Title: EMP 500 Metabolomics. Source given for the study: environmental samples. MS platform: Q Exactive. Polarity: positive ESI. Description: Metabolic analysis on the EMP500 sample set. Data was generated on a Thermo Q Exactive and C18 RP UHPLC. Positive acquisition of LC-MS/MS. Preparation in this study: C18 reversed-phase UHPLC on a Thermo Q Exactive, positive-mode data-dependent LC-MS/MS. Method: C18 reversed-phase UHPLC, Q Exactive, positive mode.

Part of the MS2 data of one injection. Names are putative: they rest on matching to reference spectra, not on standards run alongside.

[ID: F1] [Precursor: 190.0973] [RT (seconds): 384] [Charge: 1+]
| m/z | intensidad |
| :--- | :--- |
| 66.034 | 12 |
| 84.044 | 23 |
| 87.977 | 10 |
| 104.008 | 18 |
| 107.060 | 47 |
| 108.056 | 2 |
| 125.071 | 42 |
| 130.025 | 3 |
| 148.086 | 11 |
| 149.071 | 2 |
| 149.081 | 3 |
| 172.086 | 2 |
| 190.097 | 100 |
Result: Tentative composition C10H12N3O+. Confidence 0.66.
Fragment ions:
  190.097: precursor
  172.086: C10H10N3+ (H2O lost)
  149.071: C8H9N2O+ (C2H3N lost)
  148.086: C8H10N3+ (C2H2O lost)
  125.071: C6H9N2O+ (C4H3N lost)
  108.056: C5H6N3+ (C5H6O lost)
  107.060: C6H7N2+ (C4H5NO lost)
  84.044: C4H6NO+ (C6H6N2 lost)
  66.034: C4H4N+ (C6H8N2O lost)

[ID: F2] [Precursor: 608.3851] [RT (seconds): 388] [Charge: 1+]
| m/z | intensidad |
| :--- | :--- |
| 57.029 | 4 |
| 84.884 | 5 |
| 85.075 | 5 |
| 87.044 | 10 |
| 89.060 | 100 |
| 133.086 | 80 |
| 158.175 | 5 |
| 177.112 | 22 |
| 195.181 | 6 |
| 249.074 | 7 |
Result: [M+NH4]+ of C26H54O14: HO-PEG13-OH, OCCOCCOCCOCCOCCOCCOCCOCCOCCOCCOCCOCCOCCO. Likely class: Organooxygen compounds. Confidence 0.96.
Ranked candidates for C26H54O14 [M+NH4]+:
  HO-PEG13-OH, OCCOCCOCCOCCOCCOCCOCCOCCOCCOCCOCCOCCOCCO (96%)
  something else (4%)
Fragment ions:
  177.112: C8H17O4+ from *CCOCCOCCOCCO
  89.060: C4H9O2+ from *CCOCCO
  87.044: C4H7O2+

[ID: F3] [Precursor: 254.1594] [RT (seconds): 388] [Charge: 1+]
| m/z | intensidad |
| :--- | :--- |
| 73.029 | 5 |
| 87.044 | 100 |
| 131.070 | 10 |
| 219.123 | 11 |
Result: The ion is C10H24NO6+. Confidence 1.00.
Fragment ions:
  219.123: C10H19O5+ (H2O + NH3 lost)
  131.070: C6H11O3+ (C4H13NO3 lost)
  87.044: C4H7O2+ (C6H17NO4 lost)
  73.029: C3H5O2+ (C7H19NO4 lost)

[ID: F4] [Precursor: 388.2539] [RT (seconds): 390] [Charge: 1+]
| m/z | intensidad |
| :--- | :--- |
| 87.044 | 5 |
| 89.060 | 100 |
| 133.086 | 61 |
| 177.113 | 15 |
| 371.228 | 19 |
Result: [M+NH4]+ of C16H34O9: Octaethylene glycol, OCCOCCOCCOCCOCCOCCOCCOCCO. Likely class: Organooxygen compounds. Confidence 0.90.
Ranked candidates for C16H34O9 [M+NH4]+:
  Octaethylene glycol, OCCOCCOCCOCCOCCOCCOCCOCCO (90%)
  something else (10%)
Fragment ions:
  371.228: C16H35O9+ (NH3 lost)
  177.113: C8H17O4+ from *CCOCCOCCOCCO
  89.060: C4H9O2+ from *CCOCCO
  87.044: C4H7O2+

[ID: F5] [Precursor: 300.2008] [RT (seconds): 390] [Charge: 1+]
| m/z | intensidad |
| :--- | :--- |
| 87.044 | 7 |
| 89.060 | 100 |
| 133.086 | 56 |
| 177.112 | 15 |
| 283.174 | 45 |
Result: [M+NH4]+ of C12H26O7: Hexaethylene glycol, OCCOCCOCCOCCOCCOCCO. Likely class: Organooxygen compounds. Confidence 0.94.
Ranked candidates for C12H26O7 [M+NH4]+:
  Hexaethylene glycol, OCCOCCOCCOCCOCCOCCO (94%)
  something else (6%)
Fragment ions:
  283.174: C12H27O7+ (NH3 lost)
  89.060: C4H9O2+ from *CCOCCO
  87.044: C4H7O2+

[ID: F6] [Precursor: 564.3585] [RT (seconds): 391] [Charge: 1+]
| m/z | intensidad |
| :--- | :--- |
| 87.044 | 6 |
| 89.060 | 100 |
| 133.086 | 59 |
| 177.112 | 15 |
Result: [M+NH4]+ of C24H50O13: dodecaethylene glycol, OCCOCCOCCOCCOCCOCCOCCOCCOCCOCCOCCOCCO. Likely class: Organooxygen compounds. Confidence 0.96.
Ranked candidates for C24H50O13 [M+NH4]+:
  dodecaethylene glycol, OCCOCCOCCOCCOCCOCCOCCOCCOCCOCCOCCOCCO (96%)
  something else (4%)
Fragment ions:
  177.112: C8H17O4+ from *CCOCCOCCOCCO
  89.060: C4H9O2+ from *CCOCCO
  87.044: C4H7O2+

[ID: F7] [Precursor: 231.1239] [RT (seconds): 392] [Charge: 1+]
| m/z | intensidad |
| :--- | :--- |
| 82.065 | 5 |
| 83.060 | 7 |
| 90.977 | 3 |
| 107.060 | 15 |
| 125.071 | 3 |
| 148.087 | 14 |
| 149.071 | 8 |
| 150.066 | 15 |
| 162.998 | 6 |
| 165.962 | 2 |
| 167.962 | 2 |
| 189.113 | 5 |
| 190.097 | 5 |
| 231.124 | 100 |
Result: The ion is C12H15N4O+. Confidence 1.00.
Fragment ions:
  231.124: precursor
  190.097: C10H12N3O+ (C2H3N lost)
  189.113: C10H13N4+ (C2H2O lost)
  150.066: C7H8N3O+ (C5H7N lost)
  149.071: C8H9N2O+ (C4H6N2 lost)
  148.087: C8H10N3+ (C4H5NO lost)
  125.071: C6H9N2O+ (C6H6N2 lost)
  107.060: C6H7N2+ (C6H8N2O lost)
  83.060: C4H7N2+ (C8H8N2O lost)
  82.065: C5H8N+ (C7H7N3O lost)

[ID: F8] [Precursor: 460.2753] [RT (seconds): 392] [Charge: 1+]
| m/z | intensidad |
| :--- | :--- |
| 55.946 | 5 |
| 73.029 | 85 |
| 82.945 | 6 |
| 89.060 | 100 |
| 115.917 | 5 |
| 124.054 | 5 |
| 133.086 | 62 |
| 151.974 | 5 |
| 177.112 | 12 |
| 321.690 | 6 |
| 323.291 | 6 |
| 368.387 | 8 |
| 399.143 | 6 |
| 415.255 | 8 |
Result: Ion C19H42NO11+, likely [M+NH4]+ of C19H38O11; structure open. Likely class: Carboxylic acids and derivatives. Confidence 0.94.
Ranked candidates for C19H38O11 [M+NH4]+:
  O=COCCOCCOCCOCCOCCOCCOCCOCCOCCO (in silico) (21%)
  something else (79%)
Fragment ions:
  415.255: C18H39O10+ (CH3NO lost)
  177.112: C8H17O4+
  89.060: C4H9O2+
  73.029: C3H5O2+

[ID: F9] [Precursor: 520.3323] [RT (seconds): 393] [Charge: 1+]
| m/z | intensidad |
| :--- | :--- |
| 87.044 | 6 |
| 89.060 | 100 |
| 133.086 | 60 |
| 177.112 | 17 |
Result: [M+NH4]+ of undecaethylene glycol (C22H46O12); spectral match. OCCOCCOCCOCCOCCOCCOCCOCCOCCOCCOCCO. Class: Organic oxygen compounds / Organooxygen compounds.
Fragment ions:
  177.112: C8H17O4+ from *CCOCCOCCOCCO
  89.060: C4H9O2+ from *CCOCCO
  87.044: C4H7O2+

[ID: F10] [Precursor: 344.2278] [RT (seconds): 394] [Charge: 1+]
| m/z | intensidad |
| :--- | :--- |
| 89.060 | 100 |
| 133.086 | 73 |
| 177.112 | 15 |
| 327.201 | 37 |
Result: [M+NH4]+ of C14H30O8: heptaethylene glycol, OCCOCCOCCOCCOCCOCCOCCO. Likely class: Organooxygen compounds. Confidence 0.96.
Ranked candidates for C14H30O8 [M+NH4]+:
  heptaethylene glycol, OCCOCCOCCOCCOCCOCCOCCO (96%)
  something else (4%)
Fragment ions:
  327.201: C14H31O8+ (NH3 lost)
  177.112: C8H17O4+ from *CCOCCOCCOCCO
  89.060: C4H9O2+ from *CCOCCO

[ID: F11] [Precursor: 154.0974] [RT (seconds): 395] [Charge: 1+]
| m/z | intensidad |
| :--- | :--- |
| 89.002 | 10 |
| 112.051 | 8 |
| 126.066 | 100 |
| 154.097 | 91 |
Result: The ion is C7H12N3O+. Confidence 1.00.
Fragment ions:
  154.097: precursor
  126.066: C5H8N3O+ (C2H4 lost)
  112.051: C4H6N3O+ (C3H6 lost)

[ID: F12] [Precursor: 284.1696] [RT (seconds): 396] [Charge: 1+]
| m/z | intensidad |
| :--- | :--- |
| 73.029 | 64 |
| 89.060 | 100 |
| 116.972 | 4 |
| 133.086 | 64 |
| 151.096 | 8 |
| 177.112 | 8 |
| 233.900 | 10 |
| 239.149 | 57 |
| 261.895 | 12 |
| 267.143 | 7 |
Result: Ion C11H26NO7+, likely [M+NH4]+ of C11H22O7; structure open. Likely class: Carboxylic acids and derivatives. Confidence 0.93.
Ranked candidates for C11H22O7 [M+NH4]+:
  O=COCCOCCOCCOCCOCCO (in silico) (21%)
  something else (79%)
Fragment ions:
  267.143: C11H23O7+ (NH3 lost)
  239.149: C10H23O6+ (CH3NO lost)
  177.112: C8H17O4+ (C3H9NO3 lost)
  151.096: C6H15O4+ (C5H11NO3 lost)
  89.060: C4H9O2+ (C7H17NO5 lost)
  73.029: C3H5O2+

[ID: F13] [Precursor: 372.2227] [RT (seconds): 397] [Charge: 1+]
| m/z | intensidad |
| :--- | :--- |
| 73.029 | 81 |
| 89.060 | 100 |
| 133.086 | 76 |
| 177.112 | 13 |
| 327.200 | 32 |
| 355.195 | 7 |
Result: Ion C15H34NO9+, likely [M+NH4]+ of C15H30O9; structure open. Likely class: Carboxylic acids and derivatives. Confidence 0.99.
Ranked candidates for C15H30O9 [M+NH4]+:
  O=COCCOCCOCCOCCOCCOCCOCCO (in silico) (22%)
  O=C(O)CCOCCOCCOCCOCCOCCOCCO (5%)
  something else (73%)
Fragment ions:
  355.195: C15H31O9+ (NH3 lost)
  327.200: C14H31O8+ (CH3NO lost)
  177.112: C8H17O4+ (C7H17NO5 lost)
  89.060: C4H9O2+
  73.029: C3H5O2+

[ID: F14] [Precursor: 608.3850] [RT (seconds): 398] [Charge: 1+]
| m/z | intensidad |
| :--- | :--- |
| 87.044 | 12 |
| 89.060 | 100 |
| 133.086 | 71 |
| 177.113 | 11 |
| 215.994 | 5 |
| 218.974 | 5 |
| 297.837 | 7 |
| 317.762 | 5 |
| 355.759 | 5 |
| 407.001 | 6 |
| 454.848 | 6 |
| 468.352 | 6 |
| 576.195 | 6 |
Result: [M+NH4]+ of C26H54O14: HO-PEG13-OH, OCCOCCOCCOCCOCCOCCOCCOCCOCCOCCOCCOCCOCCO. Likely class: Organooxygen compounds. Confidence 0.94.
Ranked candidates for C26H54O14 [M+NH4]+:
  HO-PEG13-OH, OCCOCCOCCOCCOCCOCCOCCOCCOCCOCCOCCOCCOCCO (94%)
  something else (6%)
Fragment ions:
  468.352: C23H50NO8+ (C3H8O6 lost)
  177.113: C8H17O4+ from *CCOCCOCCOCCO
  89.060: C4H9O2+ from *CCOCCO
  87.044: C4H7O2+

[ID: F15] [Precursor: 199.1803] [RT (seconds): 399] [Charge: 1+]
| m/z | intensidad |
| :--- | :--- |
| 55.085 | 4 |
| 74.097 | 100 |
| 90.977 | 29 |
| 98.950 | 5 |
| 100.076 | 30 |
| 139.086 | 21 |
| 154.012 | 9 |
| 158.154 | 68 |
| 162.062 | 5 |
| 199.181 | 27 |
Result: The ion is C11H23N2O+. Likely class: Organic carbonic acids and derivatives. Confidence 0.99.
Fragment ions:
  199.181: precursor
  158.154: C9H20NO+ (C2H3N lost)
  100.076: C5H10NO+ (C6H13N lost)
  74.097: C4H12N+ (C7H11NO lost)

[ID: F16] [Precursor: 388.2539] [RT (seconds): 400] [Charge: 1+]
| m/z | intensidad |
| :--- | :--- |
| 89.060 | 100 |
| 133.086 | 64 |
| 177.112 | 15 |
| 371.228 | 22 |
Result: [M+NH4]+ of C16H34O9: Octaethylene glycol, OCCOCCOCCOCCOCCOCCOCCOCCO. Likely class: Organooxygen compounds. Confidence 0.91.
Ranked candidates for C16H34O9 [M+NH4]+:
  Octaethylene glycol, OCCOCCOCCOCCOCCOCCOCCOCCO (91%)
  something else (9%)
Fragment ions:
  371.228: C16H35O9+ (NH3 lost)
  177.112: C8H17O4+ from *CCOCCOCCOCCO
  89.060: C4H9O2+ from *CCOCCO

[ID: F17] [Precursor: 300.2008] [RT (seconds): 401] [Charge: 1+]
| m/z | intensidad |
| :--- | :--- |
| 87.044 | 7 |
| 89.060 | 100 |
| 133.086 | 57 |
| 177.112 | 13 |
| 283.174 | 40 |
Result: [M+NH4]+ of C12H26O7: Hexaethylene glycol, OCCOCCOCCOCCOCCOCCO. Likely class: Organooxygen compounds. Confidence 0.94.
Ranked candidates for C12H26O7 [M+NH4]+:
  Hexaethylene glycol, OCCOCCOCCOCCOCCOCCO (94%)
  something else (6%)
Fragment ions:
  283.174: C12H27O7+ (NH3 lost)
  89.060: C4H9O2+ from *CCOCCO
  87.044: C4H7O2+

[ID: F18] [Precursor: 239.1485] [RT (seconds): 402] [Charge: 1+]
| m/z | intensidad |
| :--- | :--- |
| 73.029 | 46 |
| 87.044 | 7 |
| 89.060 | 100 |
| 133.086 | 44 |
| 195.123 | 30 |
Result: The ion is C10H23O6+. Likely class: Organooxygen compounds. Confidence 1.00.
Fragment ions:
  195.123: C8H19O5+ (C2H4O lost)
  89.060: C4H9O2+ (C6H14O4 lost)
  87.044: C4H7O2+ (C6H16O4 lost)
  73.029: C3H5O2+ (C7H18O4 lost)

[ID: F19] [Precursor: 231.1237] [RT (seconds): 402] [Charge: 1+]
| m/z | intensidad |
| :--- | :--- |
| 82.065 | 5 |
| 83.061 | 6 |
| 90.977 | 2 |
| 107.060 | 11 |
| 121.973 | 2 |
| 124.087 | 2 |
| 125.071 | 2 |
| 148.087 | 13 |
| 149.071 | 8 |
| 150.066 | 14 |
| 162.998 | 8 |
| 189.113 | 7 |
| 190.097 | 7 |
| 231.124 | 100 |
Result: The ion is C12H15N4O+. Confidence 1.00.
Fragment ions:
  231.124: precursor
  190.097: C10H12N3O+ (C2H3N lost)
  189.113: C10H13N4+ (C2H2O lost)
  150.066: C7H8N3O+ (C5H7N lost)
  149.071: C8H9N2O+ (C4H6N2 lost)
  148.087: C8H10N3+ (C4H5NO lost)
  125.071: C6H9N2O+ (C6H6N2 lost)
  124.087: C6H10N3+ (C6H5NO lost)
  107.060: C6H7N2+ (C6H8N2O lost)
  83.061: C4H7N2+ (C8H8N2O lost)
  82.065: C5H8N+ (C7H7N3O lost)

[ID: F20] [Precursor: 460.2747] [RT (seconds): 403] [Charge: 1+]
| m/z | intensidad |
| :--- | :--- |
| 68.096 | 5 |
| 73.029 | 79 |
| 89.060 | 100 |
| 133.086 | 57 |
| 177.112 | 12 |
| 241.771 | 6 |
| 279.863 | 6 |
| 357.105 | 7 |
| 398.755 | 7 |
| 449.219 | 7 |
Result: Ion C19H42NO11+, likely [M+NH4]+ of C19H38O11; structure open. Likely class: Carboxylic acids and derivatives. Confidence 0.95.
Ranked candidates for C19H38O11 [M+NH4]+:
  O=COCCOCCOCCOCCOCCOCCOCCOCCOCCO (in silico) (21%)
  something else (79%)
Fragment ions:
  177.112: C8H17O4+
  89.060: C4H9O2+
  73.029: C3H5O2+

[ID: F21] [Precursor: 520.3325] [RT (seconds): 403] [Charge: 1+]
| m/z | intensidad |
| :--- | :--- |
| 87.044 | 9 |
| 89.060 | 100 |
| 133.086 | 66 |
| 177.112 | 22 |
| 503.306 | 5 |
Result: Neutral formula C22H46O12 ([M+NH4]+); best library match undecaethylene glycol, SMILES O(CCOCCOCCOCCOCCO)CCOCCOCCOCCOCCOCCO. Compound class: Organic oxygen compounds > Organooxygen compounds.
Fragment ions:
  503.306: C22H47O12+ (NH3 lost)
  177.112: C8H17O4+ from *CCOCCOCCOCCO
  89.060: C4H9O2+ from *CCOCCO
  87.044: C4H7O2+

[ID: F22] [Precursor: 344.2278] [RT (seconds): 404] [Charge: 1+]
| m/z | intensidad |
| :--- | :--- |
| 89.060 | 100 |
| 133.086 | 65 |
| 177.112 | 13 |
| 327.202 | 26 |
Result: [M+NH4]+ of C14H30O8: heptaethylene glycol, OCCOCCOCCOCCOCCOCCOCCO. Likely class: Organooxygen compounds. Confidence 0.96.
Ranked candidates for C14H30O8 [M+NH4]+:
  heptaethylene glycol, OCCOCCOCCOCCOCCOCCOCCO (96%)
  something else (4%)
Fragment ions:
  327.202: C14H31O8+ (NH3 lost)
  177.112: C8H17O4+ from *CCOCCOCCOCCO
  89.060: C4H9O2+ from *CCOCCO

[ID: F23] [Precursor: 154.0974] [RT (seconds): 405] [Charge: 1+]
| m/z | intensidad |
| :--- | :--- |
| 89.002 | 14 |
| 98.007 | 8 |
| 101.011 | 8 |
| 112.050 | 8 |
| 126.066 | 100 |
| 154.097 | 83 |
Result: The ion is C7H12N3O+. Confidence 1.00.
Fragment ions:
  154.097: precursor
  126.066: C5H8N3O+ (C2H4 lost)
  112.050: C4H6N3O+ (C3H6 lost)

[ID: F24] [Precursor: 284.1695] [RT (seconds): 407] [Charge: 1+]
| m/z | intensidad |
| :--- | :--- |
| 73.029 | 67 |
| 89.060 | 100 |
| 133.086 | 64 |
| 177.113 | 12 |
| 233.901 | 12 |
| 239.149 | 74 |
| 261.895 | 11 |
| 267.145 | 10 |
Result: Ion C11H26NO7+, likely [M+NH4]+ of C11H22O7; structure open. Likely class: Carboxylic acids and derivatives. Confidence 0.93.
Ranked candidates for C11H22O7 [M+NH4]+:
  O=COCCOCCOCCOCCOCCO (in silico) (21%)
  something else (79%)
Fragment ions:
  267.145: C11H23O7+ (NH3 lost)
  239.149: C10H23O6+ (CH3NO lost)
  177.113: C8H17O4+ (C3H9NO3 lost)
  89.060: C4H9O2+ (C7H17NO5 lost)
  73.029: C3H5O2+

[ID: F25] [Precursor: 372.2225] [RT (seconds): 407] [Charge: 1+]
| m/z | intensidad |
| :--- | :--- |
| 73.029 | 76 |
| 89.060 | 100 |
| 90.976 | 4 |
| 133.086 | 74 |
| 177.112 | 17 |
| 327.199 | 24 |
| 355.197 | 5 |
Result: Ion C15H34NO9+, likely [M+NH4]+ of C15H30O9; structure open. Likely class: Carboxylic acids and derivatives. Confidence 0.99.
Ranked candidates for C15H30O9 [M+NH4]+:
  O=COCCOCCOCCOCCOCCOCCOCCO (in silico) (22%)
  O=C(O)CCOCCOCCOCCOCCOCCOCCO (5%)
  something else (73%)
Fragment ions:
  355.197: C15H31O9+ (NH3 lost)
  177.112: C8H17O4+ (C7H17NO5 lost)
  89.060: C4H9O2+
  73.029: C3H5O2+

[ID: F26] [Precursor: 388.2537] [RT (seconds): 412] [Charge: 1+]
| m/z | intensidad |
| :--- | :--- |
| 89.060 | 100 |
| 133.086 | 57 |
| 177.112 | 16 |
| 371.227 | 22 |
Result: [M+NH4]+ of C16H34O9: Octaethylene glycol, OCCOCCOCCOCCOCCOCCOCCOCCO. Likely class: Organooxygen compounds. Confidence 0.91.
Ranked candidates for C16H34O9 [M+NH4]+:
  Octaethylene glycol, OCCOCCOCCOCCOCCOCCOCCOCCO (91%)
  something else (9%)
Fragment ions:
  371.227: C16H35O9+ (NH3 lost)
  177.112: C8H17O4+ from *CCOCCOCCOCCO
  89.060: C4H9O2+ from *CCOCCO

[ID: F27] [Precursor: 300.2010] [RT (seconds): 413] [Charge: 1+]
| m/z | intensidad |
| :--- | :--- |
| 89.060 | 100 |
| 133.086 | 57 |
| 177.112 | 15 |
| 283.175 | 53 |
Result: [M+NH4]+ of C12H26O7: Hexaethylene glycol, OCCOCCOCCOCCOCCOCCO. Likely class: Organooxygen compounds. Confidence 0.94.
Ranked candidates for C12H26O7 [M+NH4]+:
  Hexaethylene glycol, OCCOCCOCCOCCOCCOCCO (94%)
  something else (6%)
Fragment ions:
  283.175: C12H27O7+ (NH3 lost)
  89.060: C4H9O2+ from *CCOCCO

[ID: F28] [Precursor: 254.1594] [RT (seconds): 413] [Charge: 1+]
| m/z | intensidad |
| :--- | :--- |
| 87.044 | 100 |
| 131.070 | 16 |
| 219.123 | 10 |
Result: The ion is C10H24NO6+. Confidence 1.00.
Fragment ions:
  219.123: C10H19O5+ (H2O + NH3 lost)
  131.070: C6H11O3+ (C4H13NO3 lost)
  87.044: C4H7O2+ (C6H17NO4 lost)

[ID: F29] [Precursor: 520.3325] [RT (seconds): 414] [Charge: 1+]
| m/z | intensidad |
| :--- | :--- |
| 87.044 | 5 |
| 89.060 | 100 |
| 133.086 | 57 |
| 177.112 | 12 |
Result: [M+NH4]+ of C22H46O12: undecaethylene glycol, OCCOCCOCCOCCOCCOCCOCCOCCOCCOCCOCCO. Likely class: Organooxygen compounds. Confidence 0.96.
Ranked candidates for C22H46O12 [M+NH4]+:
  undecaethylene glycol, OCCOCCOCCOCCOCCOCCOCCOCCOCCOCCOCCO (96%)
  something else (4%)
Fragment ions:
  177.112: C8H17O4+ from *CCOCCOCCOCCO
  89.060: C4H9O2+ from *CCOCCO
  87.044: C4H7O2+

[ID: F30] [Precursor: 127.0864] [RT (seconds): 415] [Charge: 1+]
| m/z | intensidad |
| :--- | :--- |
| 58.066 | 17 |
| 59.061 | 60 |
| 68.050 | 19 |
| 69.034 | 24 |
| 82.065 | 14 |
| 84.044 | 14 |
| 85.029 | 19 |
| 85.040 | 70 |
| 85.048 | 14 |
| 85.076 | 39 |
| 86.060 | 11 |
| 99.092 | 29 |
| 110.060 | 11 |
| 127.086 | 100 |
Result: The ion is C6H11N2O+. Confidence 1.00.
Fragment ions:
  127.086: precursor
  110.060: C6H8NO+ (NH3 lost)
  99.092: C5H11N2+ (CO lost)
  86.060: C4H8NO+ (C2H3N lost)
  85.076: C4H9N2+ (C2H2O lost)
  85.040: C3H5N2O+ (C3H6 lost)
  84.044: C4H6NO+ (C2H5N lost)
  82.065: C5H8N+ (CH3NO lost)
  69.034: C4H5O+ (C2H6N2 lost)
  68.050: C4H6N+ (C2H5NO lost)
  59.061: C2H7N2+ (C4H4O lost)
  58.066: C3H8N+ (C3H3NO lost)

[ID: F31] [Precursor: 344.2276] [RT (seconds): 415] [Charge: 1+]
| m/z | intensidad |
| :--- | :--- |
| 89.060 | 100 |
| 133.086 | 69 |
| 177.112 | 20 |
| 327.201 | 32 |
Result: [M+NH4]+ of C14H30O8: heptaethylene glycol, OCCOCCOCCOCCOCCOCCOCCO. Likely class: Organooxygen compounds. Confidence 0.96.
Ranked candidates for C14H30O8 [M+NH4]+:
  heptaethylene glycol, OCCOCCOCCOCCOCCOCCOCCO (96%)
  something else (4%)
Fragment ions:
  327.201: C14H31O8+ (NH3 lost)
  177.112: C8H17O4+ from *CCOCCOCCOCCO
  89.060: C4H9O2+ from *CCOCCO

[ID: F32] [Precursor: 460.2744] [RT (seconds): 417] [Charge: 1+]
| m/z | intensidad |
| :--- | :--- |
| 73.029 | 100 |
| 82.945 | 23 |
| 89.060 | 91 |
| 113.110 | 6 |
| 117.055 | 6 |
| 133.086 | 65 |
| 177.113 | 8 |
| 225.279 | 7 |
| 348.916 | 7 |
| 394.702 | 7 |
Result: Ion C19H42NO11+, likely [M+NH4]+ of C19H38O11; structure open. Likely class: Carboxylic acids and derivatives. Confidence 0.94.
Ranked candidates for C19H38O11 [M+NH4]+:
  O=COCCOCCOCCOCCOCCOCCOCCOCCOCCO (in silico) (21%)
  something else (79%)
Fragment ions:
  177.113: C8H17O4+
  117.055: C5H9O3+
  89.060: C4H9O2+
  73.029: C3H5O2+

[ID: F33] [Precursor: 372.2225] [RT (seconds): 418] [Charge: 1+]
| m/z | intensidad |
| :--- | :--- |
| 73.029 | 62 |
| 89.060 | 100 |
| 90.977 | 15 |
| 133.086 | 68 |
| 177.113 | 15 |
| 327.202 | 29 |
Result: Ion C15H34NO9+, likely [M+NH4]+ of C15H30O9; structure open. Likely class: Carboxylic acids and derivatives. Confidence 0.98.
Ranked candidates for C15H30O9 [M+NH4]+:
  O=COCCOCCOCCOCCOCCOCCOCCO (in silico) (22%)
  O=C(O)CCOCCOCCOCCOCCOCCOCCO (5%)
  something else (73%)
Fragment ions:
  327.202: C14H31O8+ (CH3NO lost)
  177.113: C8H17O4+ (C7H17NO5 lost)
  89.060: C4H9O2+
  73.029: C3H5O2+
